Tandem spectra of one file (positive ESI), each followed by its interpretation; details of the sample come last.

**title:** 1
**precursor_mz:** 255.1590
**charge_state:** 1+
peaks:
57.070,9 <C4H9+>
95.085,5 <C7H11+>
107.085,2
109.101,18 <C8H13+>
111.080,3
123.117,2
125.096,4 <C8H13O+>
135.080,4 <C9H11O+>
135.117,2
137.096,7 <C9H13O+>
139.075,13 <C8H11O2+>
149.132,12 <C11H17+>
151.112,2
151.148,12 <C11H19+>
153.091,3
167.143,8 <C11H19O+>
175.148,3
191.143,4
193.159,4
195.138,100 <C12H19O2+>
196.141,6
255.159,8 <C14H23O4+ precursor>
Result: Ion formula C14H23O4+; adduct and structure open. Estimated probability 0.99. Eluted at 4.7 min.

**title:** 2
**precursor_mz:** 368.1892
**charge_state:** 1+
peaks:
67.055,16 <C5H7+>
79.054,16 <C6H7+>
81.070,12 <C6H9+>
86.006,17 <C3H4NS+>
88.039,9 <C3H6NO2+>
91.054,13 <C7H7+>
93.070,17 <C7H9+>
95.085,15 <C7H11+>
105.070,10 <C8H9+>
107.085,11 <C8H11+>
116.071,36 <C5H10NO2+>
117.070,10 <C9H9+>
119.086,13 <C9H11+>
121.101,10 <C9H13+>
131.086,10 <C10H11+>
132.011,100 <C4H6NO2S+>
187.148,11 <C14H19+>
192.032,12 <C6H10NO4S+>
262.162,14 <C16H24NS+>
308.167,57 <C17H26NO2S+>
322.183,43 <C18H28NO2S+>
368.189,99 <C19H30NO4S+ precursor>
Result: Ion C19H30NO4S+, likely [M+H]+ of C19H29NO4S; structure open. Estimated probability 0.91. Eluted at 4.7 min.

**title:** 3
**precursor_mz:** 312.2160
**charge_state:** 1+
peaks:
60.081,4 <C3H10N+>
67.055,5 <C5H7+>
69.070,4 <C5H9+>
81.070,12 <C6H9+>
85.028,100 <C4H5O2+>
85.065,2
91.054,5 <C7H7+>
93.070,3
95.049,5 <C6H7O+>
95.085,4
107.086,2
109.101,3
121.011,21
123.117,13 <C9H15+>
133.101,3
144.102,3
151.112,16 <C10H15O+>
169.122,21 <C10H17O2+>
253.143,36 <C14H21O4+>
254.147,2
294.058,13
312.216,42 <C17H30NO4+ precursor>
Result: Fragments are those of a acylcarnitine. Mass fits CAR 10:2, C17H29NO4, as [M+H]+. Eluted at 4.7 min.

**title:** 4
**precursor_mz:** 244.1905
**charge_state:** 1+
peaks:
57.070,34 <C4H9+>
69.070,2
81.070,1
84.081,1
85.065,4
86.097,100 <C5H12N+>
87.100,2
95.086,1
142.159,1
160.133,24 <C8H18NO2+>
170.154,18 <C10H20NO+>
182.073,1
198.149,6 <C11H20NO2+>
226.217,5
244.188,2 <C13H26NO3+ precursor>
Result: Ion C13H26NO3+, likely [M+H]+ of C13H25NO3; structure open. Estimated probability 0.99. Eluted at 4.8 min.

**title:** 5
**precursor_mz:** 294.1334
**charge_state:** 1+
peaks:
55.055,13 <C4H7+>
56.965,15
57.070,11 <C4H9+>
67.055,11 <C5H7+>
69.070,19 <C5H9+>
81.070,21 <C6H9+>
84.081,21 <C5H10N+>
86.096,20 <C5H12N+>
91.054,12 <C7H7+>
93.070,13 <C7H9+>
95.085,22 <C7H11+>
107.086,11 <C8H11+>
109.101,18 <C8H13+>
121.011,11
121.101,12 <C9H13+>
133.101,11
180.066,28 <C9H10NO3+>
248.128,27 <C14H18NO3+>
257.967,12
274.122,12
276.123,23 <C15H18NO4+>
294.133,100 <C15H20NO5+ precursor>
Result: Ion formula C15H20NO5+; adduct and structure open. Estimated probability 0.99. Eluted at 4.8 min.

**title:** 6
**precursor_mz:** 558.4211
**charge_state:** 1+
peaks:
57.034,8 <C3H5O+>
59.050,100 <C3H7O+>
60.053,1
89.060,2
99.080,2
101.096,2
115.075,4 <C6H11O2+>
117.091,38 <C6H13O2+>
118.094,1
175.133,14 <C9H19O3+>
233.175,4 <C12H25O4+>
447.347,2
Result: [M+NH4]+ of C27H56O10: PPG (9), CC(O)COC(C)COC(C)COC(C)COC(C)COC(C)COC(C)COC(C)COC(C)CO. Estimated probability 0.97. Eluted at 4.9 min.
Candidates for C27H56O10 [M+NH4]+, with the chance of each: PPG (9), CC(O)COC(C)COC(C)COC(C)COC(C)COC(C)COC(C)COC(C)COC(C)CO, p=0.97; other, p=0.03

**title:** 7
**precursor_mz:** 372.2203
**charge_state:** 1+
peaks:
69.070,15 <C5H9+>
81.070,13 <C6H9+>
83.086,13 <C6H11+>
84.081,13
89.060,15
95.086,11 <C7H11+>
97.101,15 <C7H13+>
107.049,54 <C7H7O+>
109.101,10 <C8H13+>
121.065,25 <C8H9O+>
133.065,10 <C9H9O+>
133.086,10
145.101,9 <C11H13+>
147.080,16 <C10H11O+>
171.011,10 <C7H7O3S+>
185.027,20 <C8H9O3S+>
197.027,9 <C9H9O3S+>
199.042,9 <C9H11O3S+>
337.183,100 <C19H29O3S+>
338.186,11
355.194,26 <C19H31O4S+>
355.262,17
Result: Ion formula C19H34NO4S+; adduct and structure open. Estimated probability 0.98. Eluted at 4.9 min.

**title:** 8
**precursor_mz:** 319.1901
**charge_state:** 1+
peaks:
93.070,5 <C7H9+>
97.101,4 <C7H13+>
107.085,3
109.101,3
125.096,6 <C8H13O+>
137.096,5 <C9H13O+>
149.096,12 <C10H13O+>
165.091,100 <C10H13O2+>
166.094,5
175.112,3
177.091,10 <C11H13O2+>
189.091,9 <C12H13O2+>
191.106,5 <C12H15O2+>
199.112,3
203.107,24 <C13H15O2+>
205.122,4 <C13H17O2+>
255.174,4
273.148,4 <C17H21O3+>
273.184,3
283.169,21 <C19H23O2+>
301.179,21 <C19H25O3+>
319.190,7 <C19H27O4+ precursor>
Result: Ion formula C19H27O4+; adduct and structure open. Estimated probability 1.00. Eluted at 4.9 min.

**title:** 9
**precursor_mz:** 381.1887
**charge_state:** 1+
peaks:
67.055,3
69.070,3 <C5H9+>
79.054,6 <C6H7+>
81.070,8 <C6H9+>
93.070,10 <C7H9+>
95.086,6 <C7H11+>
105.070,13 <C8H9+>
107.086,4 <C8H11+>
109.101,8 <C8H13+>
119.086,10 <C9H11+>
121.101,44 <C9H13+>
133.101,15
135.117,5 <C10H15+>
161.133,52 <C12H17+>
162.136,3
179.143,7 <C12H19O+>
201.125,9 <C12H18NaO+>
239.163,3
261.146,18 <C14H22NaO3+>
321.167,76 <C16H26NaO5+>
322.170,7
381.189,100 <C18H30NaO7+ precursor>
Result: Ion C18H30NaO7+, likely [M+Na]+ of C18H30O7; structure open. Estimated probability 0.99. Eluted at 4.9 min.

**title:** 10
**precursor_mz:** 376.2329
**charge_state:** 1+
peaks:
71.049,3
79.054,8 <C6H7+>
81.070,7 <C6H9+>
85.065,2
91.054,2
93.070,11 <C7H9+>
95.085,6 <C7H11+>
97.065,2
105.070,17 <C8H9+>
107.086,4
109.101,7 <C8H13+>
119.086,14 <C9H11+>
121.101,64 <C9H13+>
122.104,3
125.096,3
133.101,23
135.117,6 <C10H15+>
161.133,100 <C12H17+>
162.136,6
179.143,15 <C12H19O+>
239.164,21 <C14H23O3+>
299.184,7 <C16H27O5+>
Result: Ion C18H34NO7+, likely [M+NH4]+ of C18H30O7; structure open. Estimated probability 1.00. Eluted at 4.9 min.

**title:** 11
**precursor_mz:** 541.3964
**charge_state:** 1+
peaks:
57.034,9 <C3H5O+>
59.050,100 <C3H7O+>
69.070,2
81.070,3
87.044,3
89.060,6
95.086,3
99.080,3 <C6H11O+>
101.096,2 <C6H13O+>
107.086,2
109.101,2
115.075,6 <C6H11O2+>
117.091,31 <C6H13O2+>
121.101,2
133.086,4
133.101,2
142.939,27
165.091,3
175.133,9 <C9H19O3+>
233.174,3 <C12H25O4+>
245.047,2
447.347,4
Result: Level 3: C27H56O10 | [M+H]+ | PPG (9) or isomer | CC(O)COC(C)COC(C)COC(C)COC(C)COC(C)COC(C)COC(C)COC(C)CO. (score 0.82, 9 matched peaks). Eluted at 4.9 min.

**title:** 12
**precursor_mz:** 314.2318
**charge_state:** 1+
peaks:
60.081,6 <C3H10N+>
69.070,3
73.029,3
83.086,2
85.028,100 <C4H5O2+>
86.032,2
128.143,4 <C8H18N+>
144.102,2
149.060,2
153.127,15 <C10H17O+>
155.070,1
171.138,7 <C10H19O2+>
255.159,17 <C14H23O4+>
256.163,1
265.227,2
295.237,6
296.236,1
314.232,32 <C17H32NO4+ precursor>
Result: acylcarnitine; CAR 10:1; C17H31NO4; [M+H]+. Double-bond position and branching are not determined. Eluted at 4.9 min.

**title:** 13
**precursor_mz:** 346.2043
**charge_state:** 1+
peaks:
67.055,6 <C5H7+>
69.070,6 <C5H9+>
81.070,15 <C6H9+>
86.006,10 <C3H4NS+>
93.070,5 <C7H9+>
95.086,16 <C7H11+>
107.086,6 <C8H11+>
109.101,9 <C8H13+>
121.101,5 <C9H13+>
122.027,14 <C3H8NO2S+>
132.011,40 <C4H6NO2S+>
165.091,7 <C10H13O2+>
165.164,6 <C12H21+>
189.164,6 <C14H21+>
230.081,7
240.178,41 <C14H26NS+>
243.141,18 <C13H23O2S+>
282.188,17 <C16H28NOS+>
286.183,91 <C15H28NO2S+>
287.186,6
300.199,63 <C16H30NO2S+>
346.205,100 <C17H32NO4S+ precursor>
Result: Ion C17H32NO4S+, likely [M+H]+ of C17H31NO4S; structure open. Estimated probability 0.85. Eluted at 5.1 min.

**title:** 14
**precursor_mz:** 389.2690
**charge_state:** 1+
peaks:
81.070,30 <C6H9+>
89.060,73
93.070,38 <C7H9+>
95.086,35 <C7H11+>
105.070,30 <C8H9+>
107.086,25 <C8H11+>
109.101,23 <C8H13+>
119.086,26 <C9H11+>
121.101,90 <C9H13+>
133.086,45
133.101,43
145.101,28 <C11H13+>
147.117,38 <C11H15+>
159.117,31 <C12H15+>
161.133,23 <C12H17+>
199.148,23 <C15H19+>
213.164,50 <C16H21+>
307.242,62 <C23H31+>
325.252,71 <C23H33O+>
335.237,36 <C24H31O+>
353.248,100 <C24H33O2+>
371.262,42
Result: Ion formula C24H37O4+; adduct and structure open. Likely class: Steroids and steroid derivatives. Estimated probability 0.99. Eluted at 5.1 min.

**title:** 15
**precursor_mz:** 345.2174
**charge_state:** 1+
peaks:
81.070,4
89.060,4
95.086,4 <C7H11+>
132.011,5
146.060,21 <C9H8NO+>
147.055,27 <C8H7N2O+>
161.071,8 <C9H9N2O+>
162.055,4 <C9H8NO2+>
165.164,4
172.039,6 <C10H6NO2+>
184.076,4
205.061,7 <C10H9N2O3+>
206.069,12 <C10H10N2O3+•>
207.076,6 <C10H11N2O3+>
216.066,5 <C12H10NO3+>
219.077,14 <C11H11N2O3+>
284.200,31 <C19H26NO+>
285.196,100 <C18H25N2O+>
286.182,4
286.199,5
327.204,4
345.217,95 <C20H29N2O3+ precursor>
Result: Ion C20H29N2O3+, likely [M+H]+ of C20H28N2O3; structure open. Estimated probability 0.85. Eluted at 5.2 min.

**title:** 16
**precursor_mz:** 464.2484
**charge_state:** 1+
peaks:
67.055,5 <C5H7+>
69.070,4 <C5H9+>
79.054,4
81.070,8 <C6H9+>
84.045,5
91.054,18 <C7H7+>
93.070,5 <C7H9+>
95.086,4 <C7H11+>
105.070,28 <C8H9+>
107.085,3
119.086,27 <C9H11+>
126.055,7
132.011,5
133.065,9 <C9H9O+>
144.065,9
145.101,5 <C11H13+>
147.117,100 <C11H15+>
148.120,12
187.148,4 <C14H19+>
188.152,5
256.108,12
303.184,3
Result: Ion formula C21H38NO10+; adduct and structure open. Likely class: Carboxylic acids and derivatives. Estimated probability 0.95. Eluted at 5.2 min.

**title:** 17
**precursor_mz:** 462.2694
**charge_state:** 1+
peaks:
81.070,8 <C6H9+>
85.065,9 <C5H9O+>
91.054,10 <C7H7+>
93.070,7 <C7H9+>
95.085,8 <C7H11+>
105.070,22 <C8H9+>
107.085,8 <C8H11+>
119.086,18 <C9H11+>
121.101,6 <C9H13+>
131.086,19 <C10H11+>
133.101,7
135.117,6 <C10H15+>
145.101,32 <C11H13+>
147.117,100 <C11H15+>
159.117,8 <C12H15+>
161.132,6 <C12H17+>
163.148,8 <C12H19+>
187.148,61 <C14H19+>
205.159,36 <C14H21O+>
265.180,20 <C16H25O3+>
325.201,10 <C18H29O5+>
392.149,5
Result: Ion C22H40NO9+, likely [M+NH4]+ of C22H36O9; structure open. Likely class: Carboxylic acids and derivatives. Estimated probability 0.99. Eluted at 5.2 min.

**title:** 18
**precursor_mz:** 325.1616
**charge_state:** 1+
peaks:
57.034,3 <C3H5O+>
57.070,3 <C4H9+>
67.055,7 <C5H7+>
69.070,5 <C5H9+>
81.070,20 <C6H9+>
83.085,4 <C6H11+>
84.081,4
95.086,7 <C7H11+>
109.101,6 <C8H13+>
123.117,15 <C9H15+>
147.117,4 <C11H15+>
182.990,3 <C5H4NaO6+>
183.138,3 <C11H19O2+>
203.112,4
211.003,3
232.131,3
265.141,42 <C13H22NaO4+>
265.176,5
266.144,3
268.109,3
305.125,5
325.162,100 <C15H26NaO6+ precursor>
Result: Ion C15H26NaO6+, likely [M+Na]+ of C15H26O6; structure open. Estimated probability 0.91. Eluted at 5.2 min.
Candidates for C15H26O6 [M+Na]+, with the chance of each: (3,6-diacetyloxy-2,4-dimethylheptyl) acetate, CC(=O)OCC(C)C(OC(C)=O)C(C)CC(C)OC(C)=O, p=0.05; [(3R,4S,6R)-4,6-diacetyloxy-7-methyloctan-3-yl] acetate, CCC(OC(C)=O)C(CC(OC(C)=O)C(C)C)OC(C)=O, p=0.04; CCCCCC(OC(C)=O)C(CCOC(C)=O)OC(C)=O (in silico), p=0.03; other, p=0.88

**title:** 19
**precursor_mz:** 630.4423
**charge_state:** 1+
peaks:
57.034,2
59.050,87 <C3H7O+>
85.065,2
89.060,3
103.075,15 <C5H11O2+>
115.075,2
117.091,10 <C6H13O2+>
131.070,100 <C6H11O3+>
132.074,3
133.086,2
175.133,3
189.112,5 <C9H17O4+>
247.154,2
447.347,3
Result: Ion C30H64NO12+, likely [M+NH4]+ of C30H60O12; structure open. Estimated probability 0.96. Eluted at 5.2 min.
Candidates for C30H60O12 [M+NH4]+, with the chance of each: CC(O)COC(C)COC(C)COC(C)COC(C)COC(C)COC(C)COC(C)COC(C)COC(C)C(=O)O (in silico), p=0.11; CC(O)COC(C)COC(C)COC(C)COC(C)COC(C)COC(C)COC(C)COC(C)COCCC(=O)O, p=0.04; other, p=0.85

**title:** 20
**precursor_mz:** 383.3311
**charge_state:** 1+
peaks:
69.070,53 <C5H9+>
81.070,100 <C6H9+>
93.070,26 <C7H9+>
95.085,45 <C7H11+>
105.070,23 <C8H9+>
107.085,31 <C8H11+>
109.101,49 <C8H13+>
119.085,19 <C9H11+>
121.101,26 <C9H13+>
123.117,20 <C9H15+>
133.101,38
135.117,20 <C10H15+>
145.101,46 <C11H13+>
147.117,41 <C11H15+>
157.101,53 <C12H13+>
159.117,45 <C12H15+>
161.132,28 <C12H17+>
173.133,19 <C13H17+>
281.226,20 <C21H29+>
343.132,66
365.320,58 <C27H41+>
383.331,28 <C27H43O+ precursor>
Result: Ion formula C27H43O+; adduct and structure open. Estimated probability 1.00. Eluted at 5.3 min.

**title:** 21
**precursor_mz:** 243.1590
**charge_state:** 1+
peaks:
55.055,2
57.070,5 <C4H9+>
67.055,14 <C5H7+>
69.034,2
69.070,3
79.054,4
81.070,100 <C6H9+>
82.073,3
83.086,2
85.065,2
86.096,4
95.086,8 <C7H11+>
97.101,1
99.080,1
109.101,3
121.101,1
123.117,73 <C9H15+>
124.120,3
164.151,1
184.206,9
198.222,6
224.173,2
Result: Ion C13H23O4+, likely [M+H]+ of C13H22O4; structure open. Estimated probability 0.93. Eluted at 5.3 min.

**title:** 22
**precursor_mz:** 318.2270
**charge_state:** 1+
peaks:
57.034,8 <C3H5O+>
57.070,8 <C4H9+>
67.055,17 <C5H7+>
69.070,13 <C5H9+>
81.070,50 <C6H9+>
83.086,19 <C6H11+>
85.065,25 <C5H9O+>
93.070,16 <C7H9+>
95.085,24 <C7H11+>
97.101,12 <C7H13+>
99.080,21 <C6H11O+>
107.086,35 <C8H11+>
109.101,21 <C8H13+>
121.101,25 <C9H13+>
123.117,25 <C9H15+>
125.096,33 <C8H13O+>
135.117,15 <C10H15+>
137.133,9 <C10H17+>
163.148,100 <C12H19+>
180.146,11
181.159,91 <C12H21O+>
241.180,65 <C14H25O3+>
Result: Ion C16H32NO5+, likely [M+NH4]+ of C16H28O5; structure open. Estimated probability 0.93. Eluted at 5.3 min.

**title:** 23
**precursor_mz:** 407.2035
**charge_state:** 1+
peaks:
57.070,11 <C4H9+>
67.055,8 <C5H7+>
79.054,9 <C6H7+>
81.070,16 <C6H9+>
91.054,8 <C7H7+>
93.070,20 <C7H9+>
95.086,14 <C7H11+>
105.070,7 <C8H9+>
107.086,26 <C8H11+>
109.101,11 <C8H13+>
119.086,8 <C9H11+>
121.101,18 <C9H13+>
132.011,8
145.101,6 <C11H13+>
147.117,11 <C11H15+>
149.133,57 <C11H17+>
150.136,12
171.138,12 <C10H19O2+>
205.159,6 <C14H21O+>
287.161,30 <C16H24NaO3+>
347.183,64 <C18H28NaO5+>
407.203,100 <C20H32NaO7+ precursor>
Result: Ion C20H32NaO7+, likely [M+Na]+ of C20H32O7; structure open. Estimated probability 0.97. Eluted at 5.3 min.

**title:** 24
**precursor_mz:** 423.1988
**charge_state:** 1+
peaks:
69.070,6 <C5H9+>
81.070,11 <C6H9+>
89.060,7 <C4H9O2+>
93.070,7 <C7H9+>
95.085,8 <C7H11+>
107.086,7 <C8H11+>
119.086,6 <C9H11+>
121.101,8 <C9H13+>
133.101,5
161.133,12 <C12H17+>
165.091,5 <C10H13O2+>
171.138,6 <C10H19O2+>
203.144,6 <C14H19O+>
221.154,5 <C14H21O2+>
243.136,6 <C14H20NaO2+>
303.156,19 <C16H24NaO4+>
363.178,46 <C18H28NaO6+>
377.125,8
391.145,7
395.139,14
419.167,8
423.199,100 <C20H32NaO8+ precursor>
Result: Ion C20H32NaO8+, likely [M+Na]+ of C20H32O8; structure open. Estimated probability 0.96. Eluted at 5.3 min.

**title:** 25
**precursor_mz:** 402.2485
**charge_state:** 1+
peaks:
67.055,17 <C5H7+>
81.070,46 <C6H9+>
91.054,26 <C7H7+>
93.070,23 <C7H9+>
95.049,48 <C6H7O+>
95.086,36 <C7H11+>
105.070,38 <C8H9+>
107.085,24 <C8H11+>
109.065,15 <C7H9O+>
109.101,16 <C8H13+>
119.086,35 <C9H11+>
121.101,30 <C9H13+>
131.086,20 <C10H11+>
133.101,21
135.117,20 <C10H15+>
145.101,27 <C11H13+>
147.117,100 <C11H15+>
161.133,29 <C12H17+>
163.148,20 <C12H19+>
187.148,48 <C14H19+>
205.159,77 <C14H21O+>
265.180,28 <C16H25O3+>
Result: Ion C20H36NO7+, likely [M+NH4]+ of C20H32O7; structure open. Estimated probability 0.99. Eluted at 5.4 min.

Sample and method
Organism: Homo sapiens
Mass spectrometer: Q Exactive
Study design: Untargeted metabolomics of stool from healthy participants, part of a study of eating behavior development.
Method: C18 RP-UHPLC, Q Exactive, positive mode
Extract: ethanol-water (9:1)
Clinical group: healthy
Material: stool
Study: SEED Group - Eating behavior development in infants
Keywords: Metabolomics
Accession: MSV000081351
